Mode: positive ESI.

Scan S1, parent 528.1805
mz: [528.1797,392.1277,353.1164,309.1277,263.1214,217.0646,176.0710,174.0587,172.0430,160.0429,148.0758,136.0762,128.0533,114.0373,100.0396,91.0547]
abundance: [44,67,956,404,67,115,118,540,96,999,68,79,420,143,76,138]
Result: Ion C26H30N3O7S+, likely [M+H]+ of C26H29N3O7S; structure open. Likely class: Peptidomimetics. Confidence 0.95. Observed at 7.3 min.
Candidates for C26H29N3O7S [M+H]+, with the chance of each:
  CC1(C)SC(C(NC(=O)Cc2ccccc2)C(=O)O)N(C(=O)CNC(=O)Cc2ccccc2)C1C(=O)O: 19%
  none of these: 81%
Assigned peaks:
  91.0547 = C7H7+
  100.0396 = C4H6NO2+
  114.0373 = C5H8NS+
  128.0533 = C6H10NS+
  136.0762 = C8H10NO+
  148.0758 = C9H10NO+
  160.0429 = C6H10NO2S+
  172.0430 = C7H10NO2S+
  174.0587 = C7H12NO2S+
  176.0710 = C10H10NO2+
  263.1214 = C14H19N2OS+
  353.1164 = C16H21N2O5S+ (loss of C10H9NO2)
  392.1277 = C18H22N3O5S+ (loss of C8H8O2)
  528.1797 = C26H30N3O7S+ precursor

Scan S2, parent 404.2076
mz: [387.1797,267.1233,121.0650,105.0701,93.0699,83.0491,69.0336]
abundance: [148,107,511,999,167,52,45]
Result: Ion C22H30NO6+, likely [M+NH4]+ of C22H26O6; structure open. Confidence 0.94. Observed at 9.0 min.
Candidates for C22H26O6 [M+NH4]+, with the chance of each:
  Cc1ccc(C2OC3COC(c4ccc(C)cc4)OC3C(C(O)CO)O2)cc1: 47%
  Cc1ccc(C2OCC(C(O)C(O)C3COC(c4ccc(C)cc4)O3)O2)cc1: 9%
  Cc1ccccc1C1OC2COC(c3ccccc3C)OC2C(C(O)CO)O1: 4%
  Cc1ccc(C2OCC(C3OC(c4ccc(C)cc4)OC3C(O)CO)O2)cc1: 3%
  none of these: 37%
Assigned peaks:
  69.0336 = C4H5O+
  83.0491 = C5H7O+
  93.0699 = C7H9+
  105.0701 = C8H9+
  121.0650 = C8H9O+
  267.1233 = C14H19O5+ (loss of C8H11NO)
  387.1797 = C22H27O6+ (loss of NH3)

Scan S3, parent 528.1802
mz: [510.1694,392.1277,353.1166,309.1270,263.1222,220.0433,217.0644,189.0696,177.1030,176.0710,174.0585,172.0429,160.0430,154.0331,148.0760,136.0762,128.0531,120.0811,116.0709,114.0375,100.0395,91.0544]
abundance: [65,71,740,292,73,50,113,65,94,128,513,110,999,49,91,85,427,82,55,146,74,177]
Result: Ion C26H30N3O7S+, likely [M+H]+ of C26H29N3O7S; structure open. Likely class: Peptidomimetics. Confidence 0.93. Observed at 7.5 min.
Candidates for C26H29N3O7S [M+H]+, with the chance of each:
  CC1(C)SC(C(NC(=O)Cc2ccccc2)C(=O)O)N(C(=O)CNC(=O)Cc2ccccc2)C1C(=O)O: 19%
  none of these: 81%
Assigned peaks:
  91.0544 = C7H7+
  100.0395 = C4H6NO2+
  114.0375 = C5H8NS+
  116.0709 = C5H10NO2+
  120.0811 = C8H10N+
  128.0531 = C6H10NS+
  136.0762 = C8H10NO+
  148.0760 = C9H10NO+
  154.0331 = C7H8NOS+
  160.0430 = C6H10NO2S+
  172.0429 = C7H10NO2S+
  174.0585 = C7H12NO2S+
  176.0710 = C10H10NO2+
  177.1030 = C10H13N2O+
  217.0644 = C8H13N2O3S+
  220.0433 = C11H10NO2S+
  263.1222 = C14H19N2OS+
  353.1166 = C16H21N2O5S+ (loss of C10H9NO2)
  392.1277 = C18H22N3O5S+ (loss of C8H8O2)
  510.1694 = C26H28N3O6S+ (loss of H2O)

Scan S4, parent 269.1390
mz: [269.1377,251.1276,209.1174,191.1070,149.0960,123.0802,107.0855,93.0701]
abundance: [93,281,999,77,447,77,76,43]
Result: Ion formula C14H21O5+; adduct and structure open. Confidence 0.99. Observed at 7.7 min.
Assigned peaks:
  93.0701 = C7H9+ (loss of C7H12O5)
  107.0855 = C8H11+ (loss of C6H10O5)
  123.0802 = C8H11O+ (loss of C6H10O4)
  149.0960 = C10H13O+ (loss of C4H8O4)
  191.1070 = C12H15O2+ (loss of C2H6O3)
  209.1174 = C12H17O3+ (loss of C2H4O2)
  251.1276 = C14H19O4+ (loss of H2O)
  269.1377 = C14H21O5+ precursor

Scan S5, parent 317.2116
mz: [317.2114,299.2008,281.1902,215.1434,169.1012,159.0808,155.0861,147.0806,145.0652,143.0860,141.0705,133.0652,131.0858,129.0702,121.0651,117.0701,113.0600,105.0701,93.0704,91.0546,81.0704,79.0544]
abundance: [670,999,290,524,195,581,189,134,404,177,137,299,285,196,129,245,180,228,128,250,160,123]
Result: Ion formula C20H29O3+; adduct and structure open. Confidence 1.00. Observed at 9.2 min.
Assigned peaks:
  79.0544 = C6H7+
  81.0704 = C6H9+
  91.0546 = C7H7+
  93.0704 = C7H9+
  105.0701 = C8H9+
  113.0600 = C6H9O2+
  117.0701 = C9H9+
  121.0651 = C8H9O+ (loss of C12H20O2)
  129.0702 = C10H9+ (loss of C10H20O3)
  131.0858 = C10H11+ (loss of C10H18O3)
  133.0652 = C9H9O+ (loss of C11H20O2)
  141.0705 = C11H9+ (loss of C9H20O3)
  143.0860 = C11H11+ (loss of C9H18O3)
  145.0652 = C10H9O+ (loss of C10H20O2)
  147.0806 = C10H11O+ (loss of C10H18O2)
  155.0861 = C12H11+ (loss of C8H18O3)
  159.0808 = C11H11O+ (loss of C9H18O2)
  169.1012 = C13H13+ (loss of C7H16O3)
  215.1434 = C15H19O+ (loss of C5H10O2)
  281.1902 = C20H25O+ (loss of 2 H2O)
  299.2008 = C20H27O2+ (loss of H2O)
  317.2114 = C20H29O3+ precursor

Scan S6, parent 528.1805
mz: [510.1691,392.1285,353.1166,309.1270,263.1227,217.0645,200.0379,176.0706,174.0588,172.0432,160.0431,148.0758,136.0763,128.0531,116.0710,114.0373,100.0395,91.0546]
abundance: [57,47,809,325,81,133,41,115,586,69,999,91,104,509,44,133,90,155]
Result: Ion C26H30N3O7S+, likely [M+H]+ of C26H29N3O7S; structure open. Likely class: Peptidomimetics. Confidence 0.94. Observed at 7.2 min.
Candidates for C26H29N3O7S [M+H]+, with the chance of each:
  CC1(C)SC(C(NC(=O)Cc2ccccc2)C(=O)O)N(C(=O)CNC(=O)Cc2ccccc2)C1C(=O)O: 19%
  none of these: 81%
Assigned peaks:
  91.0546 = C7H7+
  100.0395 = C4H6NO2+
  114.0373 = C5H8NS+
  116.0710 = C5H10NO2+
  128.0531 = C6H10NS+
  136.0763 = C8H10NO+
  148.0758 = C9H10NO+
  160.0431 = C6H10NO2S+
  172.0432 = C7H10NO2S+
  174.0588 = C7H12NO2S+
  176.0706 = C10H10NO2+
  200.0379 = C8H10NO3S+
  263.1227 = C14H19N2OS+
  353.1166 = C16H21N2O5S+ (loss of C10H9NO2)
  392.1285 = C18H22N3O5S+ (loss of C8H8O2)
  510.1691 = C26H28N3O6S+ (loss of H2O)

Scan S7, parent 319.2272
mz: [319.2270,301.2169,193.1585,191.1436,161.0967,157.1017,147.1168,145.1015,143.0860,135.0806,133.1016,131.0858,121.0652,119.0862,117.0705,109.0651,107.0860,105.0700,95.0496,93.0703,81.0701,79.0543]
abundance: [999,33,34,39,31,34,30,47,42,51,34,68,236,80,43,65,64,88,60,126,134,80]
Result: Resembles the [M+H]+ spectrum of Trestolone (CC1CC2=CC(=O)CCC2C2CCC3(C)C(O)CCC3C12, m/z 289.2162); the precursor differs by +CH2O. Formula C20H30O3, [M+H]+. The scaffold is a hypothesis. Observed at 8.6 min.
Assigned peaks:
  79.0543 = C6H7+
  81.0701 = C6H9+
  93.0703 = C7H9+
  95.0496 = C6H7O+
  105.0700 = C8H9+
  107.0860 = C8H11+
  109.0651 = C7H9O+
  117.0705 = C9H9+
  119.0862 = C9H11+
  121.0652 = C8H9O+ (loss of C12H22O2)
  131.0858 = C10H11+ (loss of C10H20O3)
  133.1016 = C10H13+ (loss of C10H18O3)
  135.0806 = C9H11O+ (loss of C11H20O2)
  143.0860 = C11H11+ (loss of C9H20O3)
  145.1015 = C11H13+ (loss of C9H18O3)
  157.1017 = C12H13+ (loss of C8H18O3)
  161.0967 = C11H13O+ (loss of C9H18O2)
  191.1436 = C13H19O+ (loss of C7H12O2)
  193.1585 = C13H21O+ (loss of C7H10O2)
  301.2169 = C20H29O2+ (loss of H2O)
  319.2270 = C20H31O3+ precursor

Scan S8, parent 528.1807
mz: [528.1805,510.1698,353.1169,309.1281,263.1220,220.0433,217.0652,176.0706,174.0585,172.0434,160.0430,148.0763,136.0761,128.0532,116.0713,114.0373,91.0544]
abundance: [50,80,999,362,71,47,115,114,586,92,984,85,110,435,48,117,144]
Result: Ion C26H30N3O7S+, likely [M+H]+ of C26H29N3O7S; structure open. Likely class: Peptidomimetics. Confidence 0.95. Observed at 7.3 min.
Candidates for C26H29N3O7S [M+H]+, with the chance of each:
  CC1(C)SC(C(NC(=O)Cc2ccccc2)C(=O)O)N(C(=O)CNC(=O)Cc2ccccc2)C1C(=O)O: 19%
  none of these: 81%
Assigned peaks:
  91.0544 = C7H7+
  114.0373 = C5H8NS+
  116.0713 = C5H10NO2+
  128.0532 = C6H10NS+
  136.0761 = C8H10NO+
  148.0763 = C9H10NO+
  160.0430 = C6H10NO2S+
  172.0434 = C7H10NO2S+
  174.0585 = C7H12NO2S+
  176.0706 = C10H10NO2+
  220.0433 = C11H10NO2S+
  263.1220 = C14H19N2OS+
  510.1698 = C26H28N3O6S+ (loss of H2O)
  528.1805 = C26H30N3O7S+ precursor

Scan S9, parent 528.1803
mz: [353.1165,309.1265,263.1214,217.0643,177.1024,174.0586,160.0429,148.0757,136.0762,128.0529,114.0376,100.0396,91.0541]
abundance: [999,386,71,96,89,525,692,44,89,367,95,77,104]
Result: Ion C26H30N3O7S+, likely [M+H]+ of C26H29N3O7S; structure open. Likely class: Peptidomimetics. Confidence 0.95. Observed at 6.8 min.
Candidates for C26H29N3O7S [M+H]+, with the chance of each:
  CC1(C)SC(C(NC(=O)Cc2ccccc2)C(=O)O)N(C(=O)CNC(=O)Cc2ccccc2)C1C(=O)O: 19%
  none of these: 81%
Assigned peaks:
  91.0541 = C7H7+
  100.0396 = C4H6NO2+
  114.0376 = C5H8NS+
  128.0529 = C6H10NS+
  136.0762 = C8H10NO+
  148.0757 = C9H10NO+
  160.0429 = C6H10NO2S+
  174.0586 = C7H12NO2S+
  177.1024 = C10H13N2O+
  217.0643 = C8H13N2O3S+
  263.1214 = C14H19N2OS+
  309.1265 = C15H21N2O3S+
  353.1165 = C16H21N2O5S+ (loss of C10H9NO2)

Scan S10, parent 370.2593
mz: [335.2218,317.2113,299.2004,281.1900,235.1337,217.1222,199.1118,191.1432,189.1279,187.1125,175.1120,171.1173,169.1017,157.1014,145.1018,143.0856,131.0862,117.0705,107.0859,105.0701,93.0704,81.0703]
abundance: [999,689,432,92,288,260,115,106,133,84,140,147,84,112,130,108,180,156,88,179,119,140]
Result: Ion C20H36NO5+, likely [M+NH4]+ of C20H32O5; structure open. Confidence 0.97. Observed at 8.0 min.
Candidates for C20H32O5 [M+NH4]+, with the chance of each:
  delta-12-Prostaglandin D2, CCCCCC(O)CC=C1C(=O)CC(O)C1CC=CCCCC(=O)O: 12%
  Thromboxane A2, CCCCCC(O)C=CC1OC2CC(O2)C1CC=CCCCC(=O)O: 4%
  none of these: 84%
Assigned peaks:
  81.0703 = C6H9+
  93.0704 = C7H9+
  105.0701 = C8H9+
  107.0859 = C8H11+
  117.0705 = C9H9+
  131.0862 = C10H11+
  143.0856 = C11H11+
  145.1018 = C11H13+
  157.1014 = C12H13+
  169.1017 = C13H13+
  171.1173 = C13H15+ (loss of C7H21NO5)
  175.1120 = C12H15O+ (loss of C8H21NO4)
  187.1125 = C13H15O+ (loss of C7H21NO4)
  189.1279 = C13H17O+ (loss of C7H19NO4)
  191.1432 = C13H19O+ (loss of C7H17NO4)
  199.1118 = C14H15O+ (loss of C6H21NO4)
  281.1900 = C20H25O+ (loss of H11NO4)
  299.2004 = C20H27O2+ (loss of H9NO3)
  317.2113 = C20H29O3+ (loss of 2 H2O + NH3)
  335.2218 = C20H31O4+ (loss of H2O + NH3)

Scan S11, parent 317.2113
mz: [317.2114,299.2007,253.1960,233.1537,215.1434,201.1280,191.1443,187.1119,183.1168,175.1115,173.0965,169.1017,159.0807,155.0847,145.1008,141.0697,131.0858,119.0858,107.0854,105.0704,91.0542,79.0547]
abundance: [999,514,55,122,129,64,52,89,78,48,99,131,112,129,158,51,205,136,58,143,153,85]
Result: Ion formula C20H29O3+; adduct and structure open. Confidence 1.00. Observed at 8.1 min.
Assigned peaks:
  79.0547 = C6H7+
  91.0542 = C7H7+
  105.0704 = C8H9+
  107.0854 = C8H11+
  119.0858 = C9H11+ (loss of C11H18O3)
  131.0858 = C10H11+ (loss of C10H18O3)
  141.0697 = C11H9+ (loss of C9H20O3)
  145.1008 = C11H13+ (loss of C9H16O3)
  159.0807 = C11H11O+ (loss of C9H18O2)
  169.1017 = C13H13+ (loss of C7H16O3)
  173.0965 = C12H13O+ (loss of C8H16O2)
  175.1115 = C12H15O+ (loss of C8H14O2)
  183.1168 = C14H15+ (loss of C6H14O3)
  187.1119 = C13H15O+ (loss of C7H14O2)
  191.1443 = C13H19O+ (loss of C7H10O2)
  201.1280 = C14H17O+ (loss of C6H12O2)
  215.1434 = C15H19O+ (loss of C5H10O2)
  233.1537 = C15H21O2+ (loss of C5H8O)
  253.1960 = C19H25+ (loss of CH2O2 + H2O)
  299.2007 = C20H27O2+ (loss of H2O)
  317.2114 = C20H29O3+ precursor

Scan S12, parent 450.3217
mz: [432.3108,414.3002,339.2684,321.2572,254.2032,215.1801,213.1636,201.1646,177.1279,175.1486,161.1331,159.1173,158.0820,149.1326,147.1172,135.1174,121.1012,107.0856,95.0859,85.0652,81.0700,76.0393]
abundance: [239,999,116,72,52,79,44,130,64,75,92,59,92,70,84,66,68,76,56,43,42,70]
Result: [M+H]+, C26H43NO5, CC(CCC(=O)NCC(=O)O)C1CCC2C3C(O)CC4CC(O)CCC4(C)C3CCC12C, Glycoursodeoxycholic acid [level 2] The spectrum does not separate it from glycodeoxycholic acid (CC(CCC(=O)NCC(=O)O)C1CCC2C3CCC4CC(O)CCC4(C)C3CC(O)C12C). Class: Steroids and steroid derivatives. Observed at 9.2 min.
Assigned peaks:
  76.0393 = C2H6NO2+
  81.0700 = C6H9+
  85.0652 = C5H9O+
  95.0859 = C7H11+
  107.0856 = C8H11+
  121.1012 = C9H13+
  135.1174 = C10H15+
  147.1172 = C11H15+
  149.1326 = C11H17+
  158.0820 = C7H12NO3+
  159.1173 = C12H15+
  161.1331 = C12H17+
  175.1486 = C13H19+
  177.1279 = C12H17O+
  201.1646 = C15H21+
  213.1636 = C16H21+
  215.1801 = C16H23+
  321.2572 = C24H33+ (loss of C2H11NO5)
  339.2684 = C24H35O+ (loss of C2H9NO4)
  414.3002 = C26H40NO3+ (loss of 2 H2O)
  432.3108 = C26H42NO4+ (loss of H2O)

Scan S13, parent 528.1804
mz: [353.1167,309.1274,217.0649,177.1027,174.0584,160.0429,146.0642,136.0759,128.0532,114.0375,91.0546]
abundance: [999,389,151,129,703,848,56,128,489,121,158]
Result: Ion C26H30N3O7S+, likely [M+H]+ of C26H29N3O7S; structure open. Likely class: Peptidomimetics. Confidence 0.95. Observed at 7.0 min.
Candidates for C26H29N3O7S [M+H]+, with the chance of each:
  CC1(C)SC(C(NC(=O)Cc2ccccc2)C(=O)O)N(C(=O)CNC(=O)Cc2ccccc2)C1C(=O)O: 19%
  none of these: 81%
Assigned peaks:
  91.0546 = C7H7+
  114.0375 = C5H8NS+
  128.0532 = C6H10NS+
  136.0759 = C8H10NO+
  146.0642 = C6H12NOS+
  160.0429 = C6H10NO2S+
  174.0584 = C7H12NO2S+
  177.1027 = C10H13N2O+
  353.1167 = C16H21N2O5S+ (loss of C10H9NO2)

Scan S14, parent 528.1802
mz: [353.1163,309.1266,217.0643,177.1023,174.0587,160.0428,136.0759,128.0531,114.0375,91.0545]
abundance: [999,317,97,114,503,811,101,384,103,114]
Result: Ion C26H30N3O7S+, likely [M+H]+ of C26H29N3O7S; structure open. Likely class: Peptidomimetics. Confidence 0.95. Observed at 7.0 min.
Candidates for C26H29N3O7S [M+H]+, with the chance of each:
  CC1(C)SC(C(NC(=O)Cc2ccccc2)C(=O)O)N(C(=O)CNC(=O)Cc2ccccc2)C1C(=O)O: 19%
  none of these: 81%
Assigned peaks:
  91.0545 = C7H7+
  114.0375 = C5H8NS+
  128.0531 = C6H10NS+
  136.0759 = C8H10NO+
  160.0428 = C6H10NO2S+
  174.0587 = C7H12NO2S+
  177.1023 = C10H13N2O+
  217.0643 = C8H13N2O3S+
  309.1266 = C15H21N2O3S+
  353.1163 = C16H21N2O5S+ (loss of C10H9NO2)

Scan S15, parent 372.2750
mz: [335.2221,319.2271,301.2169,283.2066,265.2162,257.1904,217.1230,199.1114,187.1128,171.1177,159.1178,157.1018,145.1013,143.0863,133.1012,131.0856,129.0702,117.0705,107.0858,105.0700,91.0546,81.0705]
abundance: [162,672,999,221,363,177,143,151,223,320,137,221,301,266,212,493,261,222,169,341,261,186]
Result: Formula C20H34O5, ion [M+NH4]+. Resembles dinoprost (C(C=CCC1C(O)CC(O)C1C=CC(O)CCCCC)CCC(=O)O) but not peak for peak; possibly an isomer. Class: Lipids and lipid-like molecules / Fatty Acyls. Observed at 7.9 min.
Assigned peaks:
  81.0705 = C6H9+
  91.0546 = C7H7+
  105.0700 = C8H9+
  107.0858 = C8H11+
  117.0705 = C9H9+
  129.0702 = C10H9+
  131.0856 = C10H11+
  133.1012 = C10H13+
  143.0863 = C11H11+
  145.1013 = C11H13+
  157.1018 = C12H13+
  159.1178 = C12H15+
  171.1177 = C13H15+
  187.1128 = C13H15O+ (loss of C7H23NO4)
  257.1904 = C18H25O+ (loss of C2H13NO4)
  265.2162 = C17H29O2+ (loss of C3H9NO3)
  283.2066 = C20H27O+ (loss of H11NO4)
  301.2169 = C20H29O2+ (loss of H9NO3)
  319.2271 = C20H31O3+ (loss of 2 H2O + NH3)

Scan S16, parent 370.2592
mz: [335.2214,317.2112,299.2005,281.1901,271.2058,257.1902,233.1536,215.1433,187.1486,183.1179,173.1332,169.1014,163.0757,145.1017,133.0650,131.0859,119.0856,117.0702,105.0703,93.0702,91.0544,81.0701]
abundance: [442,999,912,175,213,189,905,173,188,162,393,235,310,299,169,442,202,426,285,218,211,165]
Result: Ion formula C20H36NO5+; adduct and structure open. Likely class: Fatty Acyls. Confidence 1.00. Observed at 8.3 min.
Assigned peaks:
  81.0701 = C6H9+
  91.0544 = C7H7+
  93.0702 = C7H9+
  105.0703 = C8H9+
  117.0702 = C9H9+
  119.0856 = C9H11+
  131.0859 = C10H11+
  133.0650 = C9H9O+
  145.1017 = C11H13+
  163.0757 = C10H11O2+
  169.1014 = C13H13+
  173.1332 = C13H17+ (loss of C7H19NO5)
  183.1179 = C14H15+ (loss of C6H21NO5)
  187.1486 = C14H19+ (loss of C6H17NO5)
  257.1902 = C18H25O+ (loss of C2H11NO4)
  271.2058 = C19H27O+ (loss of CH9NO4)
  281.1901 = C20H25O+ (loss of H11NO4)
  299.2005 = C20H27O2+ (loss of H9NO3)
  317.2112 = C20H29O3+ (loss of 2 H2O + NH3)
  335.2214 = C20H31O4+ (loss of H2O + NH3)

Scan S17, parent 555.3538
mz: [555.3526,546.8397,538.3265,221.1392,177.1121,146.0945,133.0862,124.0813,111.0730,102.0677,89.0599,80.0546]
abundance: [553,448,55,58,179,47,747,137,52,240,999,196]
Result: Not annotated. Observed at 6.4 min.

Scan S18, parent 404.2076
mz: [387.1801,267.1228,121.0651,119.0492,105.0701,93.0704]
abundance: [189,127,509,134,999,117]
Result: Ion C22H30NO6+, likely [M+NH4]+ of C22H26O6; structure open. Confidence 0.96. Observed at 9.0 min.
Candidates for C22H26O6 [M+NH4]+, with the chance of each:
  Cc1ccc(C2OC3COC(c4ccc(C)cc4)OC3C(C(O)CO)O2)cc1: 47%
  Cc1cccc(C2OC3COC(c4cccc(C)c4)OC3C(C(O)CO)O2)c1: 6%
  Cc1ccccc1C1OC2COC(c3ccccc3C)OC2C(C(O)CO)O1: 5%
  Cc1ccc(C2OCC(C3OC(c4ccc(C)cc4)OC3C(O)CO)O2)cc1: 4%
  none of these: 38%
Assigned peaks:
  93.0704 = C7H9+
  105.0701 = C8H9+
  119.0492 = C8H7O+
  121.0651 = C8H9O+
  267.1228 = C14H19O5+ (loss of C8H11NO)
  387.1801 = C22H27O6+ (loss of NH3)

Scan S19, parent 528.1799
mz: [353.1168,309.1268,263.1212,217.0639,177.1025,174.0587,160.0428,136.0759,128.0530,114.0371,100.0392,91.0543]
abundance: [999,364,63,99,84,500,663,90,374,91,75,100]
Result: Ion C26H30N3O7S+, likely [M+H]+ of C26H29N3O7S; structure open. Likely class: Peptidomimetics. Confidence 0.95. Observed at 6.8 min.
Candidates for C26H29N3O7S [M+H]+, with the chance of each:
  CC1(C)SC(C(NC(=O)Cc2ccccc2)C(=O)O)N(C(=O)CNC(=O)Cc2ccccc2)C1C(=O)O: 19%
  none of these: 81%
Assigned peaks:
  91.0543 = C7H7+
  100.0392 = C4H6NO2+
  114.0371 = C5H8NS+
  128.0530 = C6H10NS+
  136.0759 = C8H10NO+
  160.0428 = C6H10NO2S+
  174.0587 = C7H12NO2S+
  177.1025 = C10H13N2O+
  263.1212 = C14H19N2OS+
  309.1268 = C15H21N2O3S+

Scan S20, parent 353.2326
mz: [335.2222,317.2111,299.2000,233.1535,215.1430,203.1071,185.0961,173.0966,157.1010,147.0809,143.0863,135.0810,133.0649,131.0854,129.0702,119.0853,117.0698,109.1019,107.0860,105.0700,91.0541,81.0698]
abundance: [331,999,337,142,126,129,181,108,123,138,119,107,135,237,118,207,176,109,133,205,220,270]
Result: Ion formula C20H33O5+; adduct and structure open. Confidence 1.00. Observed at 8.5 min.
Candidates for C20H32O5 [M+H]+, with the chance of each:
  13,14-dihydro-15-keto Prostaglandin E2, CCCCCC(=O)CCC1C(O)CC(=O)C1CC=CCCCC(=O)O: 30%
  Thromboxane A2, CCCCCC(O)C=CC1OC2CC(O2)C1CC=CCCCC(=O)O: 10%
  PGI2, CCCCCC(O)C=CC1C(O)CC2OC(=CCCCC(=O)O)CC21: 5%
  none of these: 55%
Assigned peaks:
  81.0698 = C6H9+
  91.0541 = C7H7+
  105.0700 = C8H9+
  107.0860 = C8H11+
  109.1019 = C8H13+
  117.0698 = C9H9+
  119.0853 = C9H11+
  129.0702 = C10H9+
  131.0854 = C10H11+
  133.0649 = C9H9O+
  135.0810 = C9H11O+
  143.0863 = C11H11+
  147.0809 = C10H11O+
  157.1010 = C12H13+ (loss of C8H20O5)
  173.0966 = C12H13O+ (loss of C8H20O4)
  185.0961 = C13H13O+ (loss of C7H20O4)
  233.1535 = C15H21O2+ (loss of C5H12O3)
  317.2111 = C20H29O3+ (loss of 2 H2O)
  335.2222 = C20H31O4+ (loss of H2O)

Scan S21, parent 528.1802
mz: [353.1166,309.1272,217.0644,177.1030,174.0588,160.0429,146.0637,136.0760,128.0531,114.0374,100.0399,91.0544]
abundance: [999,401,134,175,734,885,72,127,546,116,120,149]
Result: Ion C26H30N3O7S+, likely [M+H]+ of C26H29N3O7S; structure open. Likely class: Peptidomimetics. Confidence 0.95. Observed at 6.5 min.
Candidates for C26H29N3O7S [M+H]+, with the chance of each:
  CC1(C)SC(C(NC(=O)Cc2ccccc2)C(=O)O)N(C(=O)CNC(=O)Cc2ccccc2)C1C(=O)O: 19%
  none of these: 81%
Assigned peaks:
  91.0544 = C7H7+
  100.0399 = C4H6NO2+
  114.0374 = C5H8NS+
  128.0531 = C6H10NS+
  136.0760 = C8H10NO+
  146.0637 = C6H12NOS+
  160.0429 = C6H10NO2S+
  174.0588 = C7H12NO2S+
  177.1030 = C10H13N2O+
  217.0644 = C8H13N2O3S+
  353.1166 = C16H21N2O5S+ (loss of C10H9NO2)

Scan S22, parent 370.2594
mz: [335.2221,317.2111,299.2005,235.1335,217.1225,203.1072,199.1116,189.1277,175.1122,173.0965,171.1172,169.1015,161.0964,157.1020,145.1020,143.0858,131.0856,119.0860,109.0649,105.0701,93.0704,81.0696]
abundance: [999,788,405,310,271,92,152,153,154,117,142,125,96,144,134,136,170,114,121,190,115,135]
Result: Ion C20H36NO5+, likely [M+NH4]+ of C20H32O5; structure open. Likely class: Fatty Acyls. Confidence 0.98. Observed at 8.0 min.
Candidates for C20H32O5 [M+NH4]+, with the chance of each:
  delta-12-Prostaglandin D2, CCCCCC(O)CC=C1C(=O)CC(O)C1CC=CCCCC(=O)O: 12%
  Thromboxane A2, CCCCCC(O)C=CC1OC2CC(O2)C1CC=CCCCC(=O)O: 4%
  none of these: 84%
Assigned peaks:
  81.0696 = C6H9+
  93.0704 = C7H9+
  105.0701 = C8H9+
  109.0649 = C7H9O+
  119.0860 = C9H11+
  131.0856 = C10H11+
  143.0858 = C11H11+
  145.1020 = C11H13+
  157.1020 = C12H13+
  161.0964 = C11H13O+
  169.1015 = C13H13+
  171.1172 = C13H15+ (loss of C7H21NO5)
  173.0965 = C12H13O+ (loss of C8H23NO4)
  175.1122 = C12H15O+ (loss of C8H21NO4)
  189.1277 = C13H17O+ (loss of C7H19NO4)
  199.1116 = C14H15O+ (loss of C6H21NO4)
  203.1072 = C13H15O2+ (loss of C7H21NO3)
  299.2005 = C20H27O2+ (loss of H9NO3)
  317.2111 = C20H29O3+ (loss of 2 H2O + NH3)
  335.2221 = C20H31O4+ (loss of H2O + NH3)

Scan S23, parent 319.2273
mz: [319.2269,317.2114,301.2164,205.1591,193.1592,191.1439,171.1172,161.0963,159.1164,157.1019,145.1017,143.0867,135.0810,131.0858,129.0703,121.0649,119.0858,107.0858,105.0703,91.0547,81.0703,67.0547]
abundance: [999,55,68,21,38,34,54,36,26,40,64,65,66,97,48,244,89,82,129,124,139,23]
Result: Ion formula C20H31O3+; adduct and structure open. Confidence 1.00. Observed at 8.6 min.
Candidates, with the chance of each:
  CCCCCCC=CC1=C(CC=CCCCC(=O)O)C(=O)CC1 as [M+H]+: 13%
  Prostaglandin A1, CCCCCC(O)C=CC1C=CC(=O)C1CCCCCCC(=O)O as [M+H-H2O]+: 5%
  CCCCCC=CC=C1C(=O)CCC1CC=CCCCC(=O)O as [M+H]+: 4%
  CCCCCC(O)C=CC1=C(CCCCCCC(=O)O)CCC1=O as [M+H-H2O]+: 3%
  none of these: 75%
Assigned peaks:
  67.0547 = C5H7+
  81.0703 = C6H9+
  91.0547 = C7H7+
  105.0703 = C8H9+
  107.0858 = C8H11+
  119.0858 = C9H11+
  121.0649 = C8H9O+ (loss of C12H22O2)
  129.0703 = C10H9+ (loss of C10H22O3)
  131.0858 = C10H11+ (loss of C10H20O3)
  135.0810 = C9H11O+ (loss of C11H20O2)
  143.0867 = C11H11+ (loss of C9H20O3)
  145.1017 = C11H13+ (loss of C9H18O3)
  157.1019 = C12H13+ (loss of C8H18O3)
  159.1164 = C12H15+ (loss of C8H16O3)
  161.0963 = C11H13O+ (loss of C9H18O2)
  171.1172 = C13H15+ (loss of C7H16O3)
  191.1439 = C13H19O+ (loss of C7H12O2)
  193.1592 = C13H21O+ (loss of C7H10O2)
  205.1591 = C14H21O+ (loss of C6H10O2)
  301.2164 = C20H29O2+ (loss of H2O)
  319.2269 = C20H31O3+ precursor

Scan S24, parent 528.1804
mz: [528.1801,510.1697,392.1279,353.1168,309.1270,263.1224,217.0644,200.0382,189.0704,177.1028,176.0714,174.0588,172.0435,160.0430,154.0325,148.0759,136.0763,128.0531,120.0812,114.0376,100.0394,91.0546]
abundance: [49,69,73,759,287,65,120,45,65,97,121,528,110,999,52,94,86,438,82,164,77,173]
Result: Ion C26H30N3O7S+, likely [M+H]+ of C26H29N3O7S; structure open. Likely class: Peptidomimetics. Confidence 0.93. Observed at 7.5 min.
Candidates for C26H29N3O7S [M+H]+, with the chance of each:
  CC1(C)SC(C(NC(=O)Cc2ccccc2)C(=O)O)N(C(=O)CNC(=O)Cc2ccccc2)C1C(=O)O: 19%
  none of these: 81%
Assigned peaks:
  91.0546 = C7H7+
  100.0394 = C4H6NO2+
  114.0376 = C5H8NS+
  120.0812 = C8H10N+
  128.0531 = C6H10NS+
  136.0763 = C8H10NO+
  148.0759 = C9H10NO+
  154.0325 = C7H8NOS+
  160.0430 = C6H10NO2S+
  172.0435 = C7H10NO2S+
  174.0588 = C7H12NO2S+
  176.0714 = C10H10NO2+
  177.1028 = C10H13N2O+
  200.0382 = C8H10NO3S+
  217.0644 = C8H13N2O3S+
  263.1224 = C14H19N2OS+
  392.1279 = C18H22N3O5S+ (loss of C8H8O2)
  510.1697 = C26H28N3O6S+ (loss of H2O)
  528.1801 = C26H30N3O7S+ precursor

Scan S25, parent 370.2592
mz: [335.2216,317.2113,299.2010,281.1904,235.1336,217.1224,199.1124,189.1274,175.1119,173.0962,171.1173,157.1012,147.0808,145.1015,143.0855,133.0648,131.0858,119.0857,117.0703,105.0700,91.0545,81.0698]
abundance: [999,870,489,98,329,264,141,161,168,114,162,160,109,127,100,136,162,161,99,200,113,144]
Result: Ion C20H36NO5+, likely [M+NH4]+ of C20H32O5; structure open. Likely class: Fatty Acyls. Confidence 0.98. Observed at 8.0 min.
Candidates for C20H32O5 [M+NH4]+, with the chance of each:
  delta-12-Prostaglandin D2, CCCCCC(O)CC=C1C(=O)CC(O)C1CC=CCCCC(=O)O: 12%
  Thromboxane A2, CCCCCC(O)C=CC1OC2CC(O2)C1CC=CCCCC(=O)O: 4%
  none of these: 84%
Assigned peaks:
  81.0698 = C6H9+
  91.0545 = C7H7+
  105.0700 = C8H9+
  117.0703 = C9H9+
  119.0857 = C9H11+
  131.0858 = C10H11+
  133.0648 = C9H9O+
  143.0855 = C11H11+
  145.1015 = C11H13+
  147.0808 = C10H11O+
  157.1012 = C12H13+
  171.1173 = C13H15+ (loss of C7H21NO5)
  173.0962 = C12H13O+ (loss of C8H23NO4)
  175.1119 = C12H15O+ (loss of C8H21NO4)
  189.1274 = C13H17O+ (loss of C7H19NO4)
  199.1124 = C14H15O+ (loss of C6H21NO4)
  281.1904 = C20H25O+ (loss of H11NO4)
  299.2010 = C20H27O2+ (loss of H9NO3)
  317.2113 = C20H29O3+ (loss of 2 H2O + NH3)
  335.2216 = C20H31O4+ (loss of H2O + NH3)

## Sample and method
Sample origin: Mus musculus
Mass spectrometer: impact II
Preparation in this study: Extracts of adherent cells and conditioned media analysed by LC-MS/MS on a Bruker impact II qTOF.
Time: 24 h post exposure
Dose: MOI 20
Treatment: exposed to B. thailandensis
Strain: RAW264.7
Material: conditioned medium
Title: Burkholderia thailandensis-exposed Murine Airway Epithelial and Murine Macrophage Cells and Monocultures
